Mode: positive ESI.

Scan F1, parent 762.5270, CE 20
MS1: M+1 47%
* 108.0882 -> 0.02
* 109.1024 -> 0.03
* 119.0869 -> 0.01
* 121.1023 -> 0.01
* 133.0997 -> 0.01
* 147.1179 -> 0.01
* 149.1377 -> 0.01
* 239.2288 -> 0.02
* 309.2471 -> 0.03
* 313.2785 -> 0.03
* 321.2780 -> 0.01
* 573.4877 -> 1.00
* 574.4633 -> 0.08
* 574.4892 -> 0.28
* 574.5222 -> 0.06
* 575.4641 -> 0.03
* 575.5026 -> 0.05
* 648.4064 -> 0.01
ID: Lipid: PG 34:3 (C40H73O10P, [M+NH4]+). Observed at 3.7 min.
Annotated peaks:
- 575.5026 C37H67O4+
- 574.5222 C37H68NO3+
- 574.4633 C32H65NO5P+
- 573.4877 C37H65O4+

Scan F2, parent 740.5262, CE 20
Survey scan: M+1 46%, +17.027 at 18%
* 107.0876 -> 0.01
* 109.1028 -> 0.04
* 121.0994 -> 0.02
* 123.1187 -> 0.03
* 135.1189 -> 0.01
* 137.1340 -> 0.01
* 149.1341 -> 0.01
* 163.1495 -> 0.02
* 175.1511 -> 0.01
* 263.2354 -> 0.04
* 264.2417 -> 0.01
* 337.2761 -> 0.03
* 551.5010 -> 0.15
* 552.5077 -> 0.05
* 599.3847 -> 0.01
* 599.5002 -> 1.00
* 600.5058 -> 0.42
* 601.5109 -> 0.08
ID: Composition C41H75NO8P+; not identified further. Class: Glycerophospholipids. Estimated probability 1.00. Observed at 4.1 min.
Annotated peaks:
- 599.5002 C39H67O4+
- 551.5010 C35H67O4+

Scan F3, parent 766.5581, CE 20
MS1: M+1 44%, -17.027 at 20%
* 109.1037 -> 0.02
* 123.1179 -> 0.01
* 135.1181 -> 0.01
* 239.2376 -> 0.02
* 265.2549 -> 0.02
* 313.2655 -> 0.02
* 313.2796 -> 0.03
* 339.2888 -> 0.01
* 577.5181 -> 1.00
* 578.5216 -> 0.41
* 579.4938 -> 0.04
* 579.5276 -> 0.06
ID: [M+NH4]+ of PG 34:1, C40H77O10P (rule-based lipid annotation). Observed at 4.1 min.
Annotated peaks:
- 577.5181 C37H69O4+

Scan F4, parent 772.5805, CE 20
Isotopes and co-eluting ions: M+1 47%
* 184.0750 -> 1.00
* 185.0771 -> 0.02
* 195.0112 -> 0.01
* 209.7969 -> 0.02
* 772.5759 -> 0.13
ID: Ion formula probably C43H83NO8P+. Observed at 4.4 min.
Annotated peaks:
- 772.5759 precursor
- 184.0750 C12H10NO+

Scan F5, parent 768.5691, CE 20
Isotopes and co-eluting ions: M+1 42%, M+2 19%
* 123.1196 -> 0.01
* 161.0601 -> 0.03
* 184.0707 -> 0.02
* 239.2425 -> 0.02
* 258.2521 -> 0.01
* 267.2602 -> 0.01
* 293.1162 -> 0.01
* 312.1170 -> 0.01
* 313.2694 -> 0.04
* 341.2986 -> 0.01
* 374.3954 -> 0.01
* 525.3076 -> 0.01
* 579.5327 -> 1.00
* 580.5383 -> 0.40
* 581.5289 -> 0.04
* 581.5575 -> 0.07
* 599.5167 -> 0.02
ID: phosphatidylglycerol (or its isomer BMP); PG 34:0; C40H79O10P; [M+NH4]+. Observed at 4.4 min.
Annotated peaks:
- 579.5327 C37H71O4+

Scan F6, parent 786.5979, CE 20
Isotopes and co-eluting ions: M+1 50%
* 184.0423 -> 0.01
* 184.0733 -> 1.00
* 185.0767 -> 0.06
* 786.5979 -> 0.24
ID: Composition C44H85NO8P+; not identified further. Class: Glycerophospholipids. Estimated probability 0.95. Observed at 4.5 min.
Annotated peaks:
- 786.5979 precursor
- 184.0733 C5H15NO4P+

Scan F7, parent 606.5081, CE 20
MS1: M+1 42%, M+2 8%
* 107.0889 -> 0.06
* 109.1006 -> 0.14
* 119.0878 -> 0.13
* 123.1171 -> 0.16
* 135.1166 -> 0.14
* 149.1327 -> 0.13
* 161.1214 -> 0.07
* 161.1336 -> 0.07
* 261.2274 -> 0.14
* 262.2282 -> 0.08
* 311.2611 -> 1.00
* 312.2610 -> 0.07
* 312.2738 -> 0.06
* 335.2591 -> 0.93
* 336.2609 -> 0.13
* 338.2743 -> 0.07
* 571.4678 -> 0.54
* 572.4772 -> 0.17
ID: Composition C37H68NO5+; not identified further. Class: Glycerolipids. Estimated probability 1.00. Observed at 4.5 min.
Annotated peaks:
- 572.4772 C37H64O4+•
- 335.2591 C21H35O3+
- 311.2611 C22H33N+•
- 149.1327 C11H17+
- 135.1166 C10H15+
- 123.1171 C9H15+
- 109.1006 C8H13+

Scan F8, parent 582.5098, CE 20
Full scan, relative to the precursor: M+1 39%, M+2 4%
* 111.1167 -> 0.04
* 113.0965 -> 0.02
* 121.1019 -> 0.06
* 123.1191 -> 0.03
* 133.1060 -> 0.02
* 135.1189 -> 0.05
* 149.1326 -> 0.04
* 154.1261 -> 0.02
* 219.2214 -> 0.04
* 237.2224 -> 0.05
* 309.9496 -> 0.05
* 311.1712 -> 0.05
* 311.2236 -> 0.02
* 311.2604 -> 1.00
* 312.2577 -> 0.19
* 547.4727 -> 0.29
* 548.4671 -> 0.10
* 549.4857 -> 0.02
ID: Composition C35H68NO5+; not identified further. Class: Glycerolipids. Estimated probability 0.98. Observed at 4.7 min.
Annotated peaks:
- 548.4671 C34H62NO4+
- 547.4727 C35H63O4+
- 311.2604 C22H33N+•
- 237.2224 C16H29O+
- 149.1326 C11H17+
- 121.1019 C9H13+

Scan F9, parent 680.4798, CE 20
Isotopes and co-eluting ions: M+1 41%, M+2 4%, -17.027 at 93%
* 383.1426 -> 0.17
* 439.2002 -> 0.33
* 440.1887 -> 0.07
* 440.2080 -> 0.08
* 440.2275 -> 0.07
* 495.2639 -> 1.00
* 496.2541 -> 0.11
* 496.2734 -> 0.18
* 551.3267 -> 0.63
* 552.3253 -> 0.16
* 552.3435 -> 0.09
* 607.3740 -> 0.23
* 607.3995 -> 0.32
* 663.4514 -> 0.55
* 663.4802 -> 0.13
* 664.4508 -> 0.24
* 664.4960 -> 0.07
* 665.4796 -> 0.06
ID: Composition C42H67NO4P+; not identified further. Class: Organic phosphoric acids and derivatives. Estimated probability 0.94. Observed at 5.1 min.
Annotated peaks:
- 664.4508 C41H63NO4P+
- 663.4802 C42H66NO3P+•
- 663.4514 C42H64O4P+
- 552.3253 C33H47NO4P+
- 551.3267 C34H48O4P+
- 496.2734 C30H41O4P+•
- 495.2639 C30H40O4P+
- 383.1426 C22H24O4P+

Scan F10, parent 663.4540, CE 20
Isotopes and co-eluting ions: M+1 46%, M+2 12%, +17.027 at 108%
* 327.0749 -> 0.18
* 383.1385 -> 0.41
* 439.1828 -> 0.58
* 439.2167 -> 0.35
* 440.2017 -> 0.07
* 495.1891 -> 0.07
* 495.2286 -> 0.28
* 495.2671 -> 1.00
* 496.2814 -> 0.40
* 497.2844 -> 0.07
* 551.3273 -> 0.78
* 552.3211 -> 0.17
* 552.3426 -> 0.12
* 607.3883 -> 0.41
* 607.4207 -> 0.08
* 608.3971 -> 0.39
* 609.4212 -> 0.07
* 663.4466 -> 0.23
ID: Composition C42H64O4P+; not identified further. Class: Organic phosphoric acids and derivatives. Estimated probability 0.96. Observed at 5.2 min.
Structure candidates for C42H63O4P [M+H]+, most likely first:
- Tris(2,4-di-tert-butylphenyl)phosphate, CC(C)(C)c1ccc(OP(=O)(Oc2ccc(C(C)(C)C)cc2C(C)(C)C)Oc2ccc(C(C)(C)C)cc2C(C)(C)C)c(C(C)(C)C)c1: 0.36
- tris(2,6-ditert-butylphenyl) phosphate, CC(C)(C)c1cccc(C(C)(C)C)c1OP(=O)(Oc1c(C(C)(C)C)cccc1C(C)(C)C)Oc1c(C(C)(C)C)cccc1C(C)(C)C: 0.03
- none of these: 0.61
Annotated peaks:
- 663.4466 precursor
- 608.3971 C38H57O4P+•
- 607.3883 C38H56O4P+
- 551.3273 C34H48O4P+
- 495.2671 C30H40O4P+
- 383.1385 C22H24O4P+

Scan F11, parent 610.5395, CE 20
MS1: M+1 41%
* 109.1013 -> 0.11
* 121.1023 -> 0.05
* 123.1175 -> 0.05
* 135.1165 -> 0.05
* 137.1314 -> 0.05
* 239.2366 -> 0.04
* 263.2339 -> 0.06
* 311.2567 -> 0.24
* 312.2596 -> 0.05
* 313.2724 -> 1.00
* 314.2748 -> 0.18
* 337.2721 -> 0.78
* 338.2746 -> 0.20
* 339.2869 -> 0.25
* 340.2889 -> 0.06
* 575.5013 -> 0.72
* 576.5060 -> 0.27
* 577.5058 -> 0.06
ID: Fragments are those of a diacylglycerol. Mass fits DG 16:0_18:2, C37H68O5, as [M+NH4]+. Chain lengths come from the fragments; sn-positions and double-bond positions are open. Observed at 5.2 min.
Annotated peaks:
- 575.5013 C37H67O4+
- 337.2721 C21H37O3+
- 313.2724 C19H37O3+
- 311.2567 C19H35O3+
- 239.2366 C16H31O+
- 135.1165 C10H15+
- 123.1175 C9H15+
- 109.1013 C8H13+

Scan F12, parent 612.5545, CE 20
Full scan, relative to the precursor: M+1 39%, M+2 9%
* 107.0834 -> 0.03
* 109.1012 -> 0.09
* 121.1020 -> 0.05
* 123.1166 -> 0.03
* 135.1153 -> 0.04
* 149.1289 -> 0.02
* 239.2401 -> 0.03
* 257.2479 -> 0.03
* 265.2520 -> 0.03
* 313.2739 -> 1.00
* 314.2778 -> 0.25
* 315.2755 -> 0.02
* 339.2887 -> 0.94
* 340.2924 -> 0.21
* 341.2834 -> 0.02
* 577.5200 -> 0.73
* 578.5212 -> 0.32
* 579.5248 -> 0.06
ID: DG 16:0_18:1, C37H70O5, [M+NH4]+; diacylglycerol by its class-specific fragments. Observed at 5.5 min.
Annotated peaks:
- 577.5200 C37H69O4+
- 339.2887 C21H39O3+
- 313.2739 C19H37O3+
- 121.1020 C9H13+
- 109.1012 C8H13+

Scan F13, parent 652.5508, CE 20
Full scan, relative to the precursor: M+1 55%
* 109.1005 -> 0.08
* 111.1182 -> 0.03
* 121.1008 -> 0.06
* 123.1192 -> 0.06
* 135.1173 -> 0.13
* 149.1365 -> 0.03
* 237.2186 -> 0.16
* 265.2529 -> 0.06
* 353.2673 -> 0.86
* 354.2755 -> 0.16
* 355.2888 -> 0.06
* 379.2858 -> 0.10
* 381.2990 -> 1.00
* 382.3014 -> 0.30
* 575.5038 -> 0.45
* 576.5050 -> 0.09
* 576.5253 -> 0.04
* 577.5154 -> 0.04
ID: Likely formula C39H70O6 ([M+NH4]+, ion C39H74NO6+). Class: Glycerolipids. Estimated probability 0.98. Observed at 5.5 min.
Annotated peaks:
- 575.5038 C37H67O4+
- 381.2990 C23H41O4+
- 379.2858 C23H39O4+
- 353.2673 C21H37O4+
- 265.2529 C18H33O+
- 135.1173 C10H15+
- 121.1008 C9H13+
- 109.1005 C8H13+

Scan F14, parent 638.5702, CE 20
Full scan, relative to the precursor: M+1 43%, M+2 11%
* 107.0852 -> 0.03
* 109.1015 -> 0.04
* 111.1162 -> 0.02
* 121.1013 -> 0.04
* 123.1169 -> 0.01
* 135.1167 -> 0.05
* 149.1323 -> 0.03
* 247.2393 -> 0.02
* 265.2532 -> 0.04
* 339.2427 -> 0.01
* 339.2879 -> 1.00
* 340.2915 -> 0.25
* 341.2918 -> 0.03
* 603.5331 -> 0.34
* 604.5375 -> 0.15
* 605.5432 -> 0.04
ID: diacylglycerol; DG 18:1_18:1; C39H72O5; [M+NH4]+. Observed at 5.6 min.
Annotated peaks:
- 603.5331 C39H71O4+
- 339.2879 C21H39O3+
- 265.2532 C18H33O+
- 135.1167 C10H15+
- 121.1013 C9H13+

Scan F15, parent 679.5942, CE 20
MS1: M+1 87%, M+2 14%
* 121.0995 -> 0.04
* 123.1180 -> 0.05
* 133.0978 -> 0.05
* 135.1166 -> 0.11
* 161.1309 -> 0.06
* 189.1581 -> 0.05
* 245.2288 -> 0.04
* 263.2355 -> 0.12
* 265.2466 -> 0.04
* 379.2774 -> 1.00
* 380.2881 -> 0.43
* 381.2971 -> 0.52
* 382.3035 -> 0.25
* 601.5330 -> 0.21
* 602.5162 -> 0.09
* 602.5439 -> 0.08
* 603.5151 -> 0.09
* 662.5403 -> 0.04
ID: Unknown. Observed at 5.6 min.

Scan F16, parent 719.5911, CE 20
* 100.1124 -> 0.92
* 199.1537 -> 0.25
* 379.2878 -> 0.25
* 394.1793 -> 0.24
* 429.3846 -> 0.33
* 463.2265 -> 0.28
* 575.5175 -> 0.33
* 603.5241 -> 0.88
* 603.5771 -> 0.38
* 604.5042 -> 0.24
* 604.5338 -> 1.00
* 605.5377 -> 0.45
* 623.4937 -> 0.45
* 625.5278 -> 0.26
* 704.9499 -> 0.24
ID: Composition C43H79N2O6+; not identified further. Another ion of the same compound would help confirm this. Estimated probability 0.98. Observed at 5.7 min.
Annotated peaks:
- 623.4937 C40H65NO4+•
- 604.5042 C38H68O5+•
- 603.5241 C41H67N2O+
- 429.3846 C28H49N2O+
- 379.2878 C26H37NO+•
- 100.1124 C6H14N+

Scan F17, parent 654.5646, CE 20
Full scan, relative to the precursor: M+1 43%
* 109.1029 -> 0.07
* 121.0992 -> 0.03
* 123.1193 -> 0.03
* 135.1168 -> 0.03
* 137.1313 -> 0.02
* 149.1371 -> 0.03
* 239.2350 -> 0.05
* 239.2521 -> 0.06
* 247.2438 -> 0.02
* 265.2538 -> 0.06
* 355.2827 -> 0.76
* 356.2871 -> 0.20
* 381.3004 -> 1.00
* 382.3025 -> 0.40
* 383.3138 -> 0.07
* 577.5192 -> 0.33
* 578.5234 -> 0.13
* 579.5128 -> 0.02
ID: Likely formula C39H72O6 ([M+NH4]+, ion C39H76NO6+). Class: Glycerolipids. Estimated probability 0.99. Observed at 6.0 min.
Annotated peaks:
- 577.5192 C37H69O4+
- 383.3138 C23H43O4+
- 381.3004 C23H41O4+
- 355.2827 C21H39O4+
- 265.2538 C18H33O+

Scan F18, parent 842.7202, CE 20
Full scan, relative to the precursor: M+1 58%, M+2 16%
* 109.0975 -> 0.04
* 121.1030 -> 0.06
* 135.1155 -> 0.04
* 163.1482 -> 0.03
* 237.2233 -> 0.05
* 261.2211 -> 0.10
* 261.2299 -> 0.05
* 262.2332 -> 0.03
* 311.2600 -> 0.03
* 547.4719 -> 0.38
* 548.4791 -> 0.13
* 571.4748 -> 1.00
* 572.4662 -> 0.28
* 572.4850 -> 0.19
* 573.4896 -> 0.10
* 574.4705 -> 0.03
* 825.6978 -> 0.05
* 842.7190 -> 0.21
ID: Composition C53H96NO6+; not identified further. Class: Glycerolipids. Estimated probability 0.99. Observed at 7.7 min.
Annotated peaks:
- 842.7190 precursor
- 825.6978 C53H93O6+
- 573.4896 C37H65O4+
- 572.4850 C33H66NO6+
- 572.4662 C36H62NO4+
- 571.4748 C37H63O4+
- 548.4791 C35H64O4+•
- 547.4719 C35H63O4+
- 261.2211 C18H29O+

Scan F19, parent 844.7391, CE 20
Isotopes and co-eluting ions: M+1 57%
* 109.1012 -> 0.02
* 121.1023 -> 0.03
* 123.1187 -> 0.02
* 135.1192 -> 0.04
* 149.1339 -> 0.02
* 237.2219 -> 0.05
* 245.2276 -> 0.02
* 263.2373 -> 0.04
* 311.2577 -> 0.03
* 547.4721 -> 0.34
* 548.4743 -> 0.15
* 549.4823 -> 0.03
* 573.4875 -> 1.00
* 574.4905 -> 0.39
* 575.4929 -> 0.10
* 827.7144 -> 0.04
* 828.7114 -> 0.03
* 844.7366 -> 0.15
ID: triacylglycerol; TG 50:4; C53H94O6; [M+NH4]+. Only the total of carbons and double bonds is known. Observed at 7.9 min.
Annotated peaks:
- 844.7366 precursor
- 827.7144 C53H95O6+
- 573.4875 C37H65O4+
- 547.4721 C35H63O4+
- 263.2373 C18H31O+
- 237.2219 C16H29O+

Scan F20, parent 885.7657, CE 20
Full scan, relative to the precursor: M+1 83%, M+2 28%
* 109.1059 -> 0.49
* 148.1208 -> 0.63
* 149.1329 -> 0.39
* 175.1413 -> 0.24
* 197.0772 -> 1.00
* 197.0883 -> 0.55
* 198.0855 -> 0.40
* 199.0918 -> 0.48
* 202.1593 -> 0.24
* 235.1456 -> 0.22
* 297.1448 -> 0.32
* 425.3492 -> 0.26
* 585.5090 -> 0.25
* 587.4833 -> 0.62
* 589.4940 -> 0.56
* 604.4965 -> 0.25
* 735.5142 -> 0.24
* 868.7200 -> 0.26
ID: Composition C55H101N2O6+; not identified further. Another ion of the same compound would help confirm this. Estimated probability 0.95. Observed at 8.0 min.
Annotated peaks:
- 604.4965 C37H66NO5+
- 589.4940 C36H65N2O4+
- 585.5090 C35H69O6+
- 297.1448 C14H21N2O5+
- 235.1456 C13H19N2O2+
- 202.1593 C14H20N+
- 199.0918 C5H15N2O6+
- 197.0772 C5H13N2O6+
- 149.1329 C11H17+

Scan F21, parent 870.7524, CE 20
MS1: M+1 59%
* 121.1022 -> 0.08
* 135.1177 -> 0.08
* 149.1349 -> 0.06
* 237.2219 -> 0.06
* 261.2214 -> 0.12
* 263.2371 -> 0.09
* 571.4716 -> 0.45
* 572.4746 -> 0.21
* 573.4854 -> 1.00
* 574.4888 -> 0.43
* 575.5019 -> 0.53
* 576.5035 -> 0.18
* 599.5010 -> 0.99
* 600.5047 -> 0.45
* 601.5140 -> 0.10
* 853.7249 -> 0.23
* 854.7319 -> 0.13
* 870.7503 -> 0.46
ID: Lipid: TG 52:5 (C55H96O6, [M+NH4]+). Only the total of carbons and double bonds is known. Observed at 8.1 min.
Annotated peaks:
- 870.7503 precursor
- 854.7319 C55H98O6+•
- 853.7249 C55H97O6+
- 599.5010 C39H67O4+
- 575.5019 C37H67O4+
- 573.4854 C37H65O4+
- 571.4716 C37H63O4+
- 263.2371 C18H31O+
- 261.2214 C18H29O+
- 237.2219 C16H29O+
- 135.1177 C10H15+
- 121.1022 C9H13+

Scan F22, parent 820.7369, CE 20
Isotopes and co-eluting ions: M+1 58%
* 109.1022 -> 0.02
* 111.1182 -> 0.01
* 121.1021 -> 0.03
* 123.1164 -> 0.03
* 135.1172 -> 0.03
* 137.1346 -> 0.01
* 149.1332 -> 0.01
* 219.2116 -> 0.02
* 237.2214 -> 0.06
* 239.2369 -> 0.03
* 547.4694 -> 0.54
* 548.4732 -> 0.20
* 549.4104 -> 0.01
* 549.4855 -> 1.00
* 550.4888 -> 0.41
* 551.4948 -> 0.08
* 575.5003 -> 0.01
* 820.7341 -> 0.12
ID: Level 3: TG 48:2 | C51H94O6 | [M+NH4]+. Observed at 8.2 min.
Annotated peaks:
- 820.7341 precursor
- 549.4855 C35H65O4+
- 547.4694 C35H63O4+
- 237.2214 C16H29O+

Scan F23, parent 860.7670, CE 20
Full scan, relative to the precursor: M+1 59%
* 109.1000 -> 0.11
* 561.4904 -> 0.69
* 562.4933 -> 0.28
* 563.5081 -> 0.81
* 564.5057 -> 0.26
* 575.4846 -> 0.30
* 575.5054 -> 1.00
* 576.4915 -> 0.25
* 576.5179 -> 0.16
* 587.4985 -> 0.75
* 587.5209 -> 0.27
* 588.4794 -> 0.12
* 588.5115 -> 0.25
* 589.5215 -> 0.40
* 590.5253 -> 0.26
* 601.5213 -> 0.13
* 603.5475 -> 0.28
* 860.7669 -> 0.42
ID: Level 3: TG 51:3 | C54H98O6 | [M+NH4]+. Observed at 8.5 min.
Annotated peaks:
- 860.7669 precursor
- 601.5213 C39H69O4+
- 590.5253 C38H70O4+•
- 589.5215 C38H69O4+
- 588.5115 C38H68O4+•
- 587.5209 C35H71O6+
- 576.5179 C33H70NO6+
- 575.5054 C37H67O4+
- 561.4904 C36H65O4+

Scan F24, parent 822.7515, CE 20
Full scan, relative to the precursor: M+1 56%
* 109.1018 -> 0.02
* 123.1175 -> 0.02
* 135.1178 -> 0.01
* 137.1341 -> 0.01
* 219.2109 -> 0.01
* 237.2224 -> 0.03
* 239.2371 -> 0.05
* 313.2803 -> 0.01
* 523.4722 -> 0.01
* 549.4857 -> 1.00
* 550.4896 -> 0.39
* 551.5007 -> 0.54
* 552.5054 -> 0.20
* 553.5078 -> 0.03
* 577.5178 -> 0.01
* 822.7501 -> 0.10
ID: Lipid: TG 48:1 (C51H96O6, [M+NH4]+). Only the total of carbons and double bonds is known. Observed at 8.6 min.
Annotated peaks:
- 822.7501 precursor
- 551.5007 C35H67O4+
- 549.4857 C35H65O4+
- 239.2371 C16H31O+

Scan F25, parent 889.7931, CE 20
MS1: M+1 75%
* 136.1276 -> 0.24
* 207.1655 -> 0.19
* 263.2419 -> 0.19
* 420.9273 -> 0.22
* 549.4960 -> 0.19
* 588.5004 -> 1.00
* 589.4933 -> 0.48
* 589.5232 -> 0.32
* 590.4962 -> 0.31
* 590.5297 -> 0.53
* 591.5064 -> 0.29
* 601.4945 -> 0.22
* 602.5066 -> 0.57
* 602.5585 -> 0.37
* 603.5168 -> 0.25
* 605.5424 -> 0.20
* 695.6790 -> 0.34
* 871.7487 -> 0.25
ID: Composition C55H105N2O6+; not identified further. Another ion of the same compound would help confirm this. Estimated probability 0.98. Observed at 8.6 min.
Annotated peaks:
- 695.6790 C47H87N2O+
- 591.5064 C36H67N2O4+
- 590.5297 C38H70O4+•
- 589.4933 C36H65N2O4+
- 588.5004 C37H66NO4+
- 549.4960 C34H65N2O3+

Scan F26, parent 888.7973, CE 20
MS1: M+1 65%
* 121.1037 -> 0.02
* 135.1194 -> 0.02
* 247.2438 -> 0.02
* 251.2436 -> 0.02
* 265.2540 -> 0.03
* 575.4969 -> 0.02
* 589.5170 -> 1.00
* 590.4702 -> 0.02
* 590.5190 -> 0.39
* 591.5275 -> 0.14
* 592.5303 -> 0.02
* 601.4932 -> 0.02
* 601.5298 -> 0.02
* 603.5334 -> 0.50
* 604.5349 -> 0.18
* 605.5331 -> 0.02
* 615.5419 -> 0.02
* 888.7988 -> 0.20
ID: Level 3: TG 53:3 | C56H102O6 | [M+NH4]+. Observed at 8.9 min.
Annotated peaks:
- 888.7988 precursor
- 603.5334 C39H71O4+
- 589.5170 C38H69O4+

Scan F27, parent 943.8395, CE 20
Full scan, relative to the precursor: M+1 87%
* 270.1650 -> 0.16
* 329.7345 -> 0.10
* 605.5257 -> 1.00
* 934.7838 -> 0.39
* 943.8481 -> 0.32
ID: Composition C59H111N2O6+; not identified further. Another ion of the same compound would help confirm this. Estimated probability 0.98. Observed at 9.2 min.
Annotated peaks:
- 943.8481 precursor
- 605.5257 C37H69N2O4+

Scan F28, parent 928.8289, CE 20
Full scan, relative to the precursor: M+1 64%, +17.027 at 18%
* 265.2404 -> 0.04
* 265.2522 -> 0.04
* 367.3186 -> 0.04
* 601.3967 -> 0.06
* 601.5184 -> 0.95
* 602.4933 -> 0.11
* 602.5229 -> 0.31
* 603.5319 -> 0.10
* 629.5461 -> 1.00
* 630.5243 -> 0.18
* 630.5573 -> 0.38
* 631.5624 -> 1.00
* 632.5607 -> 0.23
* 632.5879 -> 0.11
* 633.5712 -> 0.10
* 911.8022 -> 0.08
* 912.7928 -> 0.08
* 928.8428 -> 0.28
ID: Composition C59H110NO6+; not identified further. Class: Glycerolipids. Estimated probability 0.99. Observed at 9.2 min.
Annotated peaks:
- 928.8428 precursor
- 911.8022 C59H107O6+
- 632.5607 C40H74NO4+
- 631.5624 C41H75O4+
- 630.5573 C41H74O4+•
- 630.5243 C40H70O5+•
- 603.5319 C39H71O4+
- 602.4933 C38H66O5+•
- 601.5184 C39H69O4+

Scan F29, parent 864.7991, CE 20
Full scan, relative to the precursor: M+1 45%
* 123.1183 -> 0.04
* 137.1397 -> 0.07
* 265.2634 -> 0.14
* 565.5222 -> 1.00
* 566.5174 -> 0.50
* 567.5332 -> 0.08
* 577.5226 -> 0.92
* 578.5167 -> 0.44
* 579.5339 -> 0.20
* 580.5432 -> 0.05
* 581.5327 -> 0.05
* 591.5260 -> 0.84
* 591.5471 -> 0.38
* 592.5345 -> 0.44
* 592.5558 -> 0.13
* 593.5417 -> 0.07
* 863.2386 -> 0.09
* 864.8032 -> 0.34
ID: Composition C54H106NO6+; not identified further. Class: Glycerolipids. Estimated probability 0.99. Observed at 9.3 min.
Annotated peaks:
- 864.8032 precursor
- 591.5260 C37H69NO4+•
- 579.5339 C37H71O4+
- 578.5167 C36H68NO4+
- 577.5226 C37H69O4+
- 567.5332 C36H71O4+
- 566.5174 C35H68NO4+
- 565.5222 C36H69O4+

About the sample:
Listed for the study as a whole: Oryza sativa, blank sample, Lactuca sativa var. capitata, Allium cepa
Instrument: Waters Xevo G2 Q-Tof
Run details: tissue: pericarp; organism: Persea americana
Data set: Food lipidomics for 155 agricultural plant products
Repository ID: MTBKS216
